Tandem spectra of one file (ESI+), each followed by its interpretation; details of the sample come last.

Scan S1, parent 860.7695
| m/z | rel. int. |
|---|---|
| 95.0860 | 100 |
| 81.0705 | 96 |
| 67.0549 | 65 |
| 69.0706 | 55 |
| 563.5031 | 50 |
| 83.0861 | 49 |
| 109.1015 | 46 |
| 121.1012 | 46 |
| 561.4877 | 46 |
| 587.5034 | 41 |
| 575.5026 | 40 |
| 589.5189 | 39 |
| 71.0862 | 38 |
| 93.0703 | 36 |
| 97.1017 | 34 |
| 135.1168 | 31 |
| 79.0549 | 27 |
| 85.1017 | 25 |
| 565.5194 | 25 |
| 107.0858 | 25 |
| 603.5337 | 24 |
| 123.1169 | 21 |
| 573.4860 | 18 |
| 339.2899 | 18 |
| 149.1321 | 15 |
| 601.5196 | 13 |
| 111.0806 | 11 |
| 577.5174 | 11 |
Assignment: Assigned ions: 95.0860 C7H11+, 81.0705 C6H9+, 69.0706 C5H9+, 67.0549 C5H7+. [M+NH4]+ of TG 51:3, C54H98O6 (rule-based lipid annotation). Sum composition; the individual chains are not resolved. tR 1112 s.

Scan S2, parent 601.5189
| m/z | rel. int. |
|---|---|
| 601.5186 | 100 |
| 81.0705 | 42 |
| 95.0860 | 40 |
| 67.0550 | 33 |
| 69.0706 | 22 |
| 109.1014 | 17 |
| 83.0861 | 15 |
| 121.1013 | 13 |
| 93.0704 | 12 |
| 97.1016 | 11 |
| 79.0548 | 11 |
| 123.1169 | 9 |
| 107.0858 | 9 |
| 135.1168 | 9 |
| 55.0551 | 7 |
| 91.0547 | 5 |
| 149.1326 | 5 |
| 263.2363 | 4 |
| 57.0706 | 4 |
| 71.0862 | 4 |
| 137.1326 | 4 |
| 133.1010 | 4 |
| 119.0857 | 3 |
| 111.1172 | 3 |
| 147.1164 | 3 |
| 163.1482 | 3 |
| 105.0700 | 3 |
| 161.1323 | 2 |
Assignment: Likely formula C39H70O5 ([M+H-H2O]+, ion C39H69O4+). Likely class: Glycerolipids. Confidence 0.91. tR 1115 s.

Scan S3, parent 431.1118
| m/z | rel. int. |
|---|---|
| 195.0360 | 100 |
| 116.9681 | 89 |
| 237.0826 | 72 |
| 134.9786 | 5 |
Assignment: No confident match or formula. tR 1119 s.

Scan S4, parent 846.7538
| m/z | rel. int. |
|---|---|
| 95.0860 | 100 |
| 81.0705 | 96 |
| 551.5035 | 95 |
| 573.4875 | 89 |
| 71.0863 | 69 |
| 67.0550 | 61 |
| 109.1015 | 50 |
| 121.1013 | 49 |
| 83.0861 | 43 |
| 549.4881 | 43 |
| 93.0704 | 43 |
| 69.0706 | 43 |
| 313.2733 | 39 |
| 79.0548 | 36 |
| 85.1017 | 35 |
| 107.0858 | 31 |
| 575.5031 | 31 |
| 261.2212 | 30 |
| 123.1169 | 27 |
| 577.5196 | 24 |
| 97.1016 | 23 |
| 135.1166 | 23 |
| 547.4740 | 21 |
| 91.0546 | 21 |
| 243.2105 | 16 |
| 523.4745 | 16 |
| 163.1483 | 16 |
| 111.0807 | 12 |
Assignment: triacylglycerol; TG 50:3; C53H96O6; [M+NH4]+. tR 1108 s.

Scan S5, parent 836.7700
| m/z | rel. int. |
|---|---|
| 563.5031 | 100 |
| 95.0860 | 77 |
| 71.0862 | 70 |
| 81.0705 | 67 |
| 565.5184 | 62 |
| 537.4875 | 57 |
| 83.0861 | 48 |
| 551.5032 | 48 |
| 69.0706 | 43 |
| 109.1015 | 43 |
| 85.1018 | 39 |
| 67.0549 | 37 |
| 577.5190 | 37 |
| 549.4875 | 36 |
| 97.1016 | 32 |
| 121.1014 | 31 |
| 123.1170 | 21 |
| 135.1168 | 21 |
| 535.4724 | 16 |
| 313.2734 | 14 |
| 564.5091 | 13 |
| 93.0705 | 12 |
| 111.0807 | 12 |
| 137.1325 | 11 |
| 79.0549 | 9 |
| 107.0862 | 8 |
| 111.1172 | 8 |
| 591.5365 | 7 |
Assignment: [M+NH4]+ of TG 49:1, C52H98O6 (rule-based lipid annotation). tR 1129 s.

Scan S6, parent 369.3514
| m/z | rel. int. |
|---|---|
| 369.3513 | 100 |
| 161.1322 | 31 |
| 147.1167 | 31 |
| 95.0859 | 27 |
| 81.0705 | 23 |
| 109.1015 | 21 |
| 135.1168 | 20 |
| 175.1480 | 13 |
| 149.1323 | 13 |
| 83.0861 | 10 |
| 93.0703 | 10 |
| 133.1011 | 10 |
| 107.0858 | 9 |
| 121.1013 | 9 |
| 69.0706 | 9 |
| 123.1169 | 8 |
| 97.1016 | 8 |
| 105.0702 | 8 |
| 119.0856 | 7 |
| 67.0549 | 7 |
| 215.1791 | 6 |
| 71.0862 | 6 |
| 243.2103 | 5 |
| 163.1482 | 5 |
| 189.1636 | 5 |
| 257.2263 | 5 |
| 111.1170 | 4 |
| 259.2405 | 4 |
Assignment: Composition C27H45+; not identified further. Likely class: Steroids and steroid derivatives. Possibly formed in the source. Confidence 1.00. tR 1123 s.

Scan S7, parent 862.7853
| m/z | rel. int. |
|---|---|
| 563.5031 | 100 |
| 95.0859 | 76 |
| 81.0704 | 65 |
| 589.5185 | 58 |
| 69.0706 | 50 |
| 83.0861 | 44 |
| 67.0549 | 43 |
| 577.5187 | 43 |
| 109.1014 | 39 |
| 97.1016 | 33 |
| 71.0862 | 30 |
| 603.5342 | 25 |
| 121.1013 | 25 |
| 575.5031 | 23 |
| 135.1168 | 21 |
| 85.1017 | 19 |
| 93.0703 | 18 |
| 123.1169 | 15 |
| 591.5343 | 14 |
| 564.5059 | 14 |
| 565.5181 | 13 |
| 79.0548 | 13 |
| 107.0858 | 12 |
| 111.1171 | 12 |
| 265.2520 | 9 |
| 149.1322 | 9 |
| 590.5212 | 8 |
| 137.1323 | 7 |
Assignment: Fragments: 95.0859 C7H11+, 81.0704 C6H9+. Level 3: TG 51:2 | C54H100O6 | [M+NH4]+. tR 1121 s.

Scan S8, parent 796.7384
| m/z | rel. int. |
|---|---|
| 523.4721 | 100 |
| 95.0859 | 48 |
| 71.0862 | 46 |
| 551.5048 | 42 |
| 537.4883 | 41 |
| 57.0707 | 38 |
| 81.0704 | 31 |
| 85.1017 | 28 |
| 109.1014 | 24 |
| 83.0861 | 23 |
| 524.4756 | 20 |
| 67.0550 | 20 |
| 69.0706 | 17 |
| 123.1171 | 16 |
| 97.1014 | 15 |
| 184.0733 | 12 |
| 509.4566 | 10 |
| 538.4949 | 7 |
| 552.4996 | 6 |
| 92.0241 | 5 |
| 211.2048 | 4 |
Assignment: Peaks explained: 523.4721 C33H63O4+, 95.0859 C7H11+. triacylglycerol; TG 46:0; C49H94O6; [M+NH4]+. tR 1130 s.

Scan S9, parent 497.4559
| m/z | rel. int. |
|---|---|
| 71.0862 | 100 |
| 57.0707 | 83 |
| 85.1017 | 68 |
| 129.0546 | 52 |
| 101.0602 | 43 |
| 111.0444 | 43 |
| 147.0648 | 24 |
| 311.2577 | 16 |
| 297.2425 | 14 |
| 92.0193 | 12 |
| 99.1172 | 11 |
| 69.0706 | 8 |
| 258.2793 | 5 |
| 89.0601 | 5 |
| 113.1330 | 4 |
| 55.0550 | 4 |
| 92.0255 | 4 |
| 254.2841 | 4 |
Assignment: Composition C31H61O4+; not identified further. Likely class: Fatty Acyls. Confidence 0.99. tR 1126 s.

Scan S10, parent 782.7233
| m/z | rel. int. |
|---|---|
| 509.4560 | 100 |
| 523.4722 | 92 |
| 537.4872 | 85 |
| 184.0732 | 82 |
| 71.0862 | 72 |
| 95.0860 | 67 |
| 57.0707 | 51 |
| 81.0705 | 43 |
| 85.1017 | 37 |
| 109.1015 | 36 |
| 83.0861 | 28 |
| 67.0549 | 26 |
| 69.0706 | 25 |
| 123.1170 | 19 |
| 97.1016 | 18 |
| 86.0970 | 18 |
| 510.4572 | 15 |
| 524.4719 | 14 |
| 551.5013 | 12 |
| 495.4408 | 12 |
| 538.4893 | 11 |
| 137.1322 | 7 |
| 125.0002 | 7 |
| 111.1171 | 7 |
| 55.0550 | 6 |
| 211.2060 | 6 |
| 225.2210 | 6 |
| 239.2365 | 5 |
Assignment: The ion is best explained as C48H96NO6+. tR 1110 s.

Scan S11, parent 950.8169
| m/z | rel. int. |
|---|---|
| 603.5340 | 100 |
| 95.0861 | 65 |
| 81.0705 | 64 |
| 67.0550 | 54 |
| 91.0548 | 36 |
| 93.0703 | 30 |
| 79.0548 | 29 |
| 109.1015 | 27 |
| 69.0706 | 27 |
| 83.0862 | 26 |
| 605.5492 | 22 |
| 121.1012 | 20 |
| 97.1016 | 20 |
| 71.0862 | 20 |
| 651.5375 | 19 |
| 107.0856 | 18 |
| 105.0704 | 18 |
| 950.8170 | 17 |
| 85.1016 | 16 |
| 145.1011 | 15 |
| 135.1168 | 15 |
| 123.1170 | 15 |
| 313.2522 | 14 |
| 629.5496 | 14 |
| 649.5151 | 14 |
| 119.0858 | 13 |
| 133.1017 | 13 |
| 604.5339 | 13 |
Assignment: triacylglycerol; TG 58:7; C61H104O6; [M+NH4]+. tR 1117 s.

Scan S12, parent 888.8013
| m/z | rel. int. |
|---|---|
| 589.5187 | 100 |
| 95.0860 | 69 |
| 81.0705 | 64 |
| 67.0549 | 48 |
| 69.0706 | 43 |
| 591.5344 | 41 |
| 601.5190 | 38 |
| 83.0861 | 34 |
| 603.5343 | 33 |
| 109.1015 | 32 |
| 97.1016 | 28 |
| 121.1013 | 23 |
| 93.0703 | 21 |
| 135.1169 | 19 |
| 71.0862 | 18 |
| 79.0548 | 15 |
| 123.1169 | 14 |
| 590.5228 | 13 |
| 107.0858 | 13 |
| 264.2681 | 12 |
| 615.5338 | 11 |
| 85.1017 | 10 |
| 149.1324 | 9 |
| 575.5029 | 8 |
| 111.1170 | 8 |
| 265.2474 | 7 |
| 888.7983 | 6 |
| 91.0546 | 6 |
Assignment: Level 3: TG 53:3 | C56H102O6 | [M+NH4]+. tR 1122 s.

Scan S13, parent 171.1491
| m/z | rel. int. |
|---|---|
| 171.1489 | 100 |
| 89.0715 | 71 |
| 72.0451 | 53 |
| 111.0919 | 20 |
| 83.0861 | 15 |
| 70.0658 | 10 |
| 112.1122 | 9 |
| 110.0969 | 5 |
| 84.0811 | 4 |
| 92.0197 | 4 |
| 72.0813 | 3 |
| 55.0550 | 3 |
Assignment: Likely formula C9H18N2O ([M+H]+, ion C9H19N2O+). Confidence 0.92. tR 1124 s.
Candidates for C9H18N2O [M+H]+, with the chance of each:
  3-Cyclohexyl-1,1-dimethylurea, CN(C)C(=O)NC1CCCCC1 28%
  not listed 72%

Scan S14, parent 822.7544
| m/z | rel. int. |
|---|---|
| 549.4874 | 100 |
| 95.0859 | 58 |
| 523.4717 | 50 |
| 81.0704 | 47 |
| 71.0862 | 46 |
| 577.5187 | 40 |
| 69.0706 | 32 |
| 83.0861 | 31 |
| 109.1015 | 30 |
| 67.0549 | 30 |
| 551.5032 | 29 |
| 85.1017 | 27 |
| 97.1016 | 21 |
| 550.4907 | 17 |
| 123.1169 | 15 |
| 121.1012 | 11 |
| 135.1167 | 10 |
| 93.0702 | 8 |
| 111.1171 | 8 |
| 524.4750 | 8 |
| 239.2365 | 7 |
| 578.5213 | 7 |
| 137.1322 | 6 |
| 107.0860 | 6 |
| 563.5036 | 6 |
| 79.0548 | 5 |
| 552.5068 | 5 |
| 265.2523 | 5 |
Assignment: Assigned ions: 95.0859 C7H11+, 81.0704 C6H9+, 71.0862 C5H11+. Level 3: TG 48:1 | C51H96O6 | [M+NH4]+. Sum composition; the individual chains are not resolved. tR 1111 s.

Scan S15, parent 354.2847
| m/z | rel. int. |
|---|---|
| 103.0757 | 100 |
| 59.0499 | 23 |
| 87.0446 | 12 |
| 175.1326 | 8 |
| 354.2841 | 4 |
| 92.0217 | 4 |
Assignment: Likely formula C17H36O6 ([M+NH4]+, ion C17H40NO6+). Likely class: Organooxygen compounds. Confidence 0.95. tR 1113 s.
Candidates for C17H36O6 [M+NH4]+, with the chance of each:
  CCCCOCCOCCOCOCCOCCOCCCC 42%
  not listed 58%

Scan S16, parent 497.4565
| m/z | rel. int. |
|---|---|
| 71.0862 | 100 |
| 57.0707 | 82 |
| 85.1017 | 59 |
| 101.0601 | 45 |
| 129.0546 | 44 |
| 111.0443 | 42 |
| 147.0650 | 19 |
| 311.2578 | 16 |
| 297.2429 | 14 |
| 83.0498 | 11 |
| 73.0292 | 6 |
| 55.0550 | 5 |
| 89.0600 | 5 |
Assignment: Peaks explained: 101.0601 C5H9O2+, 85.1017 C6H13+, 71.0862 C5H11+, 57.0707 C4H9+. Composition C31H61O4+; not identified further. Confidence 0.99. tR 1106 s.

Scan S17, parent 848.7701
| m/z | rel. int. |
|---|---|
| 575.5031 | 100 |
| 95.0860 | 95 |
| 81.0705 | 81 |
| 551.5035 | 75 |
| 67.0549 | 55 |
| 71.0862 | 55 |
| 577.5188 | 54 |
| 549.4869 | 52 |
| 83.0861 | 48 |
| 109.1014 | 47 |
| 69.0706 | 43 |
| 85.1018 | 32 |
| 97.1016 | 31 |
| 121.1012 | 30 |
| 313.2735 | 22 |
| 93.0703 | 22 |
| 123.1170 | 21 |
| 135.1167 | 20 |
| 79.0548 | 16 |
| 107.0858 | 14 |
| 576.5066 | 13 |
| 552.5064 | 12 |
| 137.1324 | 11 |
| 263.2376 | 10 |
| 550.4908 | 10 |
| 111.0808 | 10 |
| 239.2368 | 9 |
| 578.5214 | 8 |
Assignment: Level 3: TG 50:2 | C53H98O6 | [M+NH4]+. tR 1125 s.

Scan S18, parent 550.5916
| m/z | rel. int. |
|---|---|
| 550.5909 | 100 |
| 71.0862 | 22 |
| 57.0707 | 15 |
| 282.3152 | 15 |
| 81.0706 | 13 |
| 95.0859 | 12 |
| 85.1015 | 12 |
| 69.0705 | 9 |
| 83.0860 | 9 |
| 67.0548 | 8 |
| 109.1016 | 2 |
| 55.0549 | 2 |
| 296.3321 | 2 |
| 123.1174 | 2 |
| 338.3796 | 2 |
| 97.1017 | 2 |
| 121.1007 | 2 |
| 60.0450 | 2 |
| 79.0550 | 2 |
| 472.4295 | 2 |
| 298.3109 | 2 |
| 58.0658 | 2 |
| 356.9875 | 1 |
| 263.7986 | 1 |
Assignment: Peaks explained: 81.0706 C6H9+, 71.0862 C5H11+, 57.0707 C4H9+. Composition C37H76NO+; not identified further. Confidence 0.92. tR 1105 s.

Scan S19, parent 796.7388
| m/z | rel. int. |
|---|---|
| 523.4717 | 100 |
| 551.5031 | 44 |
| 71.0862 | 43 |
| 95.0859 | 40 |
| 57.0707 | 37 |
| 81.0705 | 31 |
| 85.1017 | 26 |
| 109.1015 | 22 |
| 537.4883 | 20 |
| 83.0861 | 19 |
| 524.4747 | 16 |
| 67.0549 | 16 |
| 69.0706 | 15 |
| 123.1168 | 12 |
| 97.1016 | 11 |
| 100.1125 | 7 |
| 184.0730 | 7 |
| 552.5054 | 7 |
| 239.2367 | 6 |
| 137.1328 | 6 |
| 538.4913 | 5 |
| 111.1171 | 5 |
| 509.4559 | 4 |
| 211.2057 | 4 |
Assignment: Lipid: TG 46:0 (C49H94O6, [M+NH4]+). Only the total of carbons and double bonds is known. tR 1120 s.

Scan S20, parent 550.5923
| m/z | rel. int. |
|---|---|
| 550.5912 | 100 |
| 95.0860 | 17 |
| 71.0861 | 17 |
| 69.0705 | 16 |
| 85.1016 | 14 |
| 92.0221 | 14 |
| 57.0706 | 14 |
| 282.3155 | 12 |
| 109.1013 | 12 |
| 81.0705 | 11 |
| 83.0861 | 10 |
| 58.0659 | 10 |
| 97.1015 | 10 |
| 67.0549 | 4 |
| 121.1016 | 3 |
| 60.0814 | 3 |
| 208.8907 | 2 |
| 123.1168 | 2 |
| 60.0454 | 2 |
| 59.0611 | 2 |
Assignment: Fragments: 282.3155 C19H40N+, 95.0860 C7H11+, 85.1016 C6H13+, 71.0861 C5H11+, 69.0705 C5H9+, 57.0706 C4H9+. Best ion formula, uncertain: C37H76NO+. Confidence 0.54. tR 1126 s.
Candidates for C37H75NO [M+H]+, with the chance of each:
  heptatriacontanamide, CCCCCCCCCCCCCCCCCCCCCCCCCCCCCCCCCCCCC(N)=O 15%
  not listed 85%

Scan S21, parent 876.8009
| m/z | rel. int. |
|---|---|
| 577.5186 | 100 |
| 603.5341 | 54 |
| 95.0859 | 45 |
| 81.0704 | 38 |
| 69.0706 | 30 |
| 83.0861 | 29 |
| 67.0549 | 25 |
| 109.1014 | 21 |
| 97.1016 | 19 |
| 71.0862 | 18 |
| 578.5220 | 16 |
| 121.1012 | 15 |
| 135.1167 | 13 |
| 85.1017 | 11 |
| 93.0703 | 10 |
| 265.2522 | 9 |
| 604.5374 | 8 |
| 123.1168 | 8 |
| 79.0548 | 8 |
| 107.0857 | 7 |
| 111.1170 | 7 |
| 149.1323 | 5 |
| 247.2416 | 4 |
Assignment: Level 3: TG 52:2 | C55H102O6 | [M+NH4]+. tR 1128 s.

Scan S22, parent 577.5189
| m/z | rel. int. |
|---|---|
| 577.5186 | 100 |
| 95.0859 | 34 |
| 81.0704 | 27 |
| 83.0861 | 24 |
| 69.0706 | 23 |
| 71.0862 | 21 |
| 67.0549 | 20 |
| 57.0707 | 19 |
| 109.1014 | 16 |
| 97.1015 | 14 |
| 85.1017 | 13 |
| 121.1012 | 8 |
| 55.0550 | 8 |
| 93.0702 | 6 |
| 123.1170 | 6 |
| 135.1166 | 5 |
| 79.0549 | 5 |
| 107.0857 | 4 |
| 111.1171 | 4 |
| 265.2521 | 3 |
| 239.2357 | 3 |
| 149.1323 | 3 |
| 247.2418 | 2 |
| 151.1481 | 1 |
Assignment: Fragment formulas: 95.0859 C7H11+, 83.0861 C6H11+, 81.0704 C6H9+. Composition C37H69O4+; not identified further. Likely class: Glycerolipids. Confidence 1.00. tR 1130 s.

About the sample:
Organism: Homo sapiens
Acquired on: Q-Exactive MS
Study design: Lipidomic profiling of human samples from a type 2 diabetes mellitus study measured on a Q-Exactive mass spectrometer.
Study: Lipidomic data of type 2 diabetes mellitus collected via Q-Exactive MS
Tags: metabolomics
MassIVE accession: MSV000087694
